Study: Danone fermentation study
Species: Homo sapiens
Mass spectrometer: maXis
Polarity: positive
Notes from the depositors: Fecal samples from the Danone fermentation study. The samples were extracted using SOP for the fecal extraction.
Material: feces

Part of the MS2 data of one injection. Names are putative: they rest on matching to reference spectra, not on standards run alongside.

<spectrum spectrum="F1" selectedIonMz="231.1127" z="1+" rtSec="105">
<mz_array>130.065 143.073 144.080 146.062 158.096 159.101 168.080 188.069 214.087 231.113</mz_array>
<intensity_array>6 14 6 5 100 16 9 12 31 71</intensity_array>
<annotation>"C9H8N+" "C10H9N+•" "C10H10N+ (C3H5NO2 lost)" "" "C11H12N+ (C2H3NO2 lost)" "" "C12H10N+ (CH5NO2 lost)" "" "C13H12NO2+ (NH3 lost)" "C13H15N2O2+ precursor"</annotation>
</spectrum>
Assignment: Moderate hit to Tetrahydroharman-3-carboxylic acid, CC1NC(C(=O)O)Cc2c1[nH]c1ccccc21; C13H14N2O2 as [M+H]+. The formula is firmer than the structure. Belongs to Alkaloids and derivatives / Harmala alkaloids.

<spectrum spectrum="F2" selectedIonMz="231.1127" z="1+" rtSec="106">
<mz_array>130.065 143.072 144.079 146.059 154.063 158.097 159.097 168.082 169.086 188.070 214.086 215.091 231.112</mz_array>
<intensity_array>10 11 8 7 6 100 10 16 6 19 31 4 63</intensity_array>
<annotation>"C9H8N+ indolylmethyl (quinolinium)" "C10H9N+•" "" "C9H8NO+ (C4H7NO lost)" "" "C11H12N+ (C2H3NO2 lost)" "" "" "" "C11H10NO2+ (C2H5N lost)" "C13H12NO2+ (NH3 lost)" "" "C13H15N2O2+ precursor"</annotation>
</spectrum>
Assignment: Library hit: Tetrahydroharman-3-carboxylic acid; C13H14N2O2; [M+H]+; O=C(O)C1Cc2c([nH]c3ccccc23)C(C)N1.

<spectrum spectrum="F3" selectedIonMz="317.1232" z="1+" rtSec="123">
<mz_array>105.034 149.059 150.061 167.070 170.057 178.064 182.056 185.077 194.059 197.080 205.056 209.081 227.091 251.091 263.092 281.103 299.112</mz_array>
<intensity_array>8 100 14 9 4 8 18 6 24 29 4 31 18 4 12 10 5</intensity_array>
<annotation>"C7H5O+" "C9H9O2+" "" "C9H11O3+" "" "" "" "" "" "C10H13O4+" "" "C11H13O4+" "C11H15O5+ (C3H6O3 lost)" "C13H15O5+ (CH6O3 lost)" "C14H15O5+ (3 H2O lost)" "C14H17O6+ (2 H2O lost)" "C14H19O7+ (H2O lost)"</annotation>
</spectrum>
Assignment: Ion formula C14H21O8+; adduct and structure open. May be an in-source fragment.

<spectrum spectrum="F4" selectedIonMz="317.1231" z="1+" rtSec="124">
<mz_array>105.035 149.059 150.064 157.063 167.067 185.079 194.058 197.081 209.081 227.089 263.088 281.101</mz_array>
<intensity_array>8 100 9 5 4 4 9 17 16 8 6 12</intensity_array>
<annotation>"" "C9H9O2+" "" "" "" "" "" "C10H13O4+" "C11H13O4+" "" "" "C14H17O6+ (2 H2O lost)"</annotation>
</spectrum>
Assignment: Ion formula C14H21O8+; adduct and structure open. May be an in-source fragment.

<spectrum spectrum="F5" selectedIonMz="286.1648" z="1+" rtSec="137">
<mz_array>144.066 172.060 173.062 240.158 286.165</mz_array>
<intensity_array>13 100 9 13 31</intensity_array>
<annotation>"C6H10NO3+" "C7H10NO4+" "" "" "C14H24NO5+ precursor"</annotation>
</spectrum>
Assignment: Likely formula C14H23NO5 ([M+H]+, ion C14H24NO5+). Class: Carboxylic acids and derivatives.

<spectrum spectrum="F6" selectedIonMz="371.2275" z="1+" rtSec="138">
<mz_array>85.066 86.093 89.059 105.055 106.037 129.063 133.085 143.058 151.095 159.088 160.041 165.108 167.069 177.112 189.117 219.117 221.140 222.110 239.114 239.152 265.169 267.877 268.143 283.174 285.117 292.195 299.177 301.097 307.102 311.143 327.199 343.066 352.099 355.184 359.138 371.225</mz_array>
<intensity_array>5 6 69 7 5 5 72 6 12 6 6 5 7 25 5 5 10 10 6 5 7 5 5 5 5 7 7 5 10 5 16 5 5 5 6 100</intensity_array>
<annotation>"" "" "C4H9O2+" "C4H9O3+" "" "" "C6H13O3+" "" "C6H15O4+" "" "" "" "" "C8H17O4+" "" "" "" "" "" "" "" "" "" "C12H27O7+ (C4H8O2 lost)" "C10H21O9+ (C6H14 lost)" "" "" "" "" "" "" "" "" "" "" "C16H35O9+ precursor"</annotation>
</spectrum>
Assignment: Ion formula C16H35O9+; adduct and structure open.

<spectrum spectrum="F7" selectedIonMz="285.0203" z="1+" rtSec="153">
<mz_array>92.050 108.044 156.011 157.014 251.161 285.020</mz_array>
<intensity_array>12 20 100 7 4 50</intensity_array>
<annotation>"C6H6N+ (piece *c1ccc(N)cc1)" "C6H6NO+" "C6H6NO2S+ (piece *S(=O)(=O)c1ccc(N)cc1)" "" "" "C10H10ClN4O2S+ precursor"</annotation>
</spectrum>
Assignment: Sulfachloropyridazine, Nc1ccc(S(=O)(=O)Nc2ccc(Cl)nn2)cc1; C10H9ClN4O2S, [M+H]+. No standard was run. Class: Benzene and substituted derivatives.
Possible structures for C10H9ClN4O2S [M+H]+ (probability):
Sulfachloropyridazine, Nc1ccc(S(=O)(=O)Nc2ccc(Cl)nn2)cc1 0.91
Sulfaclozine, Nc1ccc(S(=O)(=O)Nc2cncc(Cl)n2)cc1 0.04
something else 0.05

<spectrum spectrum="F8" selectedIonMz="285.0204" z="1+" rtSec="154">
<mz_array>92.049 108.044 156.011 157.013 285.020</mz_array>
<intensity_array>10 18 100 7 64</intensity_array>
<annotation>"C6H6N+" "C6H6NO+" "C6H6NO2S+" "" "C10H10ClN4O2S+ precursor"</annotation>
</spectrum>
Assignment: C10H9ClN4O2S, seen as [M+H]+. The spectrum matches Sulfachloropyridazine, n1nc(NS(=O)(=O)c2ccc(N)cc2)ccc1Cl (MSI level 2). The isomer Sulfaclozine (Nc1ccc(S(=O)(=O)Nc2cncc(Cl)n2)cc1) fits about as well. Compound class: Benzenoids / Benzene and substituted derivatives.

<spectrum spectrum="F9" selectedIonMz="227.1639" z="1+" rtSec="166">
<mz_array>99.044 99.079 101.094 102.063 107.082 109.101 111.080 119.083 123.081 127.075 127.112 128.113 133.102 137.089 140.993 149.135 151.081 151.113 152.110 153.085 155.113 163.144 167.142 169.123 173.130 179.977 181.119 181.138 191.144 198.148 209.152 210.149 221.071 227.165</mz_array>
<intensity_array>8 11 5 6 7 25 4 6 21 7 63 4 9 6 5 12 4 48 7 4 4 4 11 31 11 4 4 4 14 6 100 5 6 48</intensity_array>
<annotation>"C5H7O2+" "" "" "" "" "C8H13+" "C7H11O+" "" "C8H11O+" "C7H11O2+" "C8H15O+" "" "C10H13+ (C3H10O3 lost)" "" "" "" "" "" "" "" "" "" "" "" "" "" "" "" "C13H19O+ (2 H2O lost)" "" "C13H21O2+ (H2O lost)" "" "" "C13H23O3+ precursor"</annotation>
</spectrum>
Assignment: Likely formula C13H22O3 ([M+H]+, ion C13H23O3+).

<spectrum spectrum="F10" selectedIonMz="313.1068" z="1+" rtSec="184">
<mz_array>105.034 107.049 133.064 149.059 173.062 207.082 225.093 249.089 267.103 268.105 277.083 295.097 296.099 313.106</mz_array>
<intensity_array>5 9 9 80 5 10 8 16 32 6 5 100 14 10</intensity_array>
<annotation>"C7H5O+" "C7H7O+" "C9H9O+" "C9H9O2+" "" "" "" "" "C17H15O3+ (CH2O2 lost)" "" "" "C18H15O4+ (H2O lost)" "" "C18H17O5+ precursor"</annotation>
</spectrum>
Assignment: Likely formula C18H16O5 ([M+H]+, ion C18H17O5+).

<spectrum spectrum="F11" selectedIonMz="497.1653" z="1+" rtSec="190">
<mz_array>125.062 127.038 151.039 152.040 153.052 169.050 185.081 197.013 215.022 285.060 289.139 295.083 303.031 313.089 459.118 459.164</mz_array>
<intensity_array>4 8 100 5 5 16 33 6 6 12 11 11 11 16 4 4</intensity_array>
<annotation>"" "C6H7O3+" "C8H7O3+" "" "" "C8H9O4+" "C9H13O4+" "" "" "C12H13O8+" "" "" "" "" "" ""</annotation>
</spectrum>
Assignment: Likely formula C23H28O12 ([M+H]+, ion C23H29O12+).
Possible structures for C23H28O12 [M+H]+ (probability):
COc1cc(C(=O)OCC2OC(Oc3cc(OC)c(OC)c(OC)c3)C(O)C(O)C2O)ccc1O 0.45
something else 0.55

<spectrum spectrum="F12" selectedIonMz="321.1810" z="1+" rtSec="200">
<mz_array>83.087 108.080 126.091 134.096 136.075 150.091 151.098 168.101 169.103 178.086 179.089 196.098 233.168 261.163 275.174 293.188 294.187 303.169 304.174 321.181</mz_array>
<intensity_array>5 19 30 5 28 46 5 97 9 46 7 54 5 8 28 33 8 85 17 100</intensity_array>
<annotation>"" "C7H10N+" "C7H12NO+" "C9H12N+" "C8H10NO+" "C9H12NO+" "" "C9H14NO2+" "" "C10H12NO2+" "" "" "" "" "C16H23N2O2+ (CH2O2 lost)" "" "" "C17H23N2O3+ (H2O lost)" "" "C17H25N2O4+ precursor"</annotation>
</spectrum>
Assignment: Likely formula C17H24N2O4 ([M+H]+, ion C17H25N2O4+).

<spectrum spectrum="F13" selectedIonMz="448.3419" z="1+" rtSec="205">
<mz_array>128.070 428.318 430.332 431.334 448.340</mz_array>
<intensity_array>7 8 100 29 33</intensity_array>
<annotation>"C6H10NO2+" "" "C27H44NO3+ (H2O lost)" "" "C27H46NO4+ precursor"</annotation>
</spectrum>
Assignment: Ion formula C27H46NO4+; adduct and structure open.

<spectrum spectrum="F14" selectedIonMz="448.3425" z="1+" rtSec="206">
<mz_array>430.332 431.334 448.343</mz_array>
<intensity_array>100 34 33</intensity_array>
<annotation>"C27H44NO3+ (H2O lost)" "" "C27H46NO4+ precursor"</annotation>
</spectrum>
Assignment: Ion formula C27H46NO4+; adduct and structure open.

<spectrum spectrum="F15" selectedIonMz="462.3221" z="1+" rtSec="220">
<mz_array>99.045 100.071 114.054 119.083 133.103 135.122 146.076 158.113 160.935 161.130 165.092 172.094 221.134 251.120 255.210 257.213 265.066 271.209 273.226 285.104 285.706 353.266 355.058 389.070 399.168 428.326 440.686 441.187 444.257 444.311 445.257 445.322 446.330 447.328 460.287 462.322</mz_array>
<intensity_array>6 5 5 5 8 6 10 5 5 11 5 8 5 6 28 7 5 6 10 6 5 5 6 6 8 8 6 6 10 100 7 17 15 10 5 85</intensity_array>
<annotation>"C5H7O2+" "" "" "" "" "" "" "" "" "" "" "" "" "" "C19H27+" "" "" "" "" "" "" "" "" "" "" "" "" "" "" "C27H42NO4+ (H2O lost)" "" "" "" "" "" "C27H44NO5+ precursor"</annotation>
</spectrum>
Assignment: Ion formula C27H44NO5+; adduct and structure open. Class: Steroids and steroid derivatives.

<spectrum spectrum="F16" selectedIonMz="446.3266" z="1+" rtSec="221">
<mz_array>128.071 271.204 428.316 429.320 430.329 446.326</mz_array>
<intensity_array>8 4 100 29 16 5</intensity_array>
<annotation>"C6H10NO2+" "C19H27O+" "C27H42NO3+ (H2O lost)" "" "" "C27H44NO4+ precursor"</annotation>
</spectrum>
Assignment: Ion formula C27H44NO4+; adduct and structure open. Class: Steroids and steroid derivatives.

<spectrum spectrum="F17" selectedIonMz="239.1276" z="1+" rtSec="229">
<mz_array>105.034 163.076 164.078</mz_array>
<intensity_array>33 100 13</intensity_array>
<annotation>"C7H5O+" "C10H11O2+ (C3H8O2 lost)" ""</annotation>
</spectrum>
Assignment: Likely formula C13H18O4 ([M+H]+, ion C13H19O4+). Class: Benzene and substituted derivatives.
Possible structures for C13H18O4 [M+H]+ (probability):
1-(2-hydroxypropoxy)propan-2-yl benzoate, CC(O)COCC(C)OC(=O)c1ccccc1 0.30
3-(3-hydroxypropoxy)propyl benzoate, O=C(OCCCOCCCO)c1ccccc1 0.12
2-(2-hydroxypropoxy)propyl benzoate, CC(O)COC(C)COC(=O)c1ccccc1 0.06
1-(1-hydroxypropan-2-yloxy)propan-2-yl benzoate, CC(CO)OCC(C)OC(=O)c1ccccc1 0.06
2-(1-hydroxypropan-2-yloxy)propyl benzoate, CC(CO)OC(C)COC(=O)c1ccccc1 0.03
something else 0.43

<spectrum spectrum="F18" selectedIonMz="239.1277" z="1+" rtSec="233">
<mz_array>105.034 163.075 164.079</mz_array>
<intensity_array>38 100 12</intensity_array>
<annotation>"C7H5O+" "C10H11O2+ (C3H8O2 lost)" ""</annotation>
</spectrum>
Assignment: Likely formula C13H18O4 ([M+H]+, ion C13H19O4+). Class: Benzene and substituted derivatives.
Possible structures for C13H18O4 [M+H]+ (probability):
1-(2-hydroxypropoxy)propan-2-yl benzoate, CC(O)COCC(C)OC(=O)c1ccccc1 0.30
3-(3-hydroxypropoxy)propyl benzoate, O=C(OCCCOCCCO)c1ccccc1 0.12
2-(2-hydroxypropoxy)propyl benzoate, CC(O)COC(C)COC(=O)c1ccccc1 0.06
1-(1-hydroxypropan-2-yloxy)propan-2-yl benzoate, CC(CO)OCC(C)OC(=O)c1ccccc1 0.06
2-(1-hydroxypropan-2-yloxy)propyl benzoate, CC(CO)OC(C)COC(=O)c1ccccc1 0.03
something else 0.43
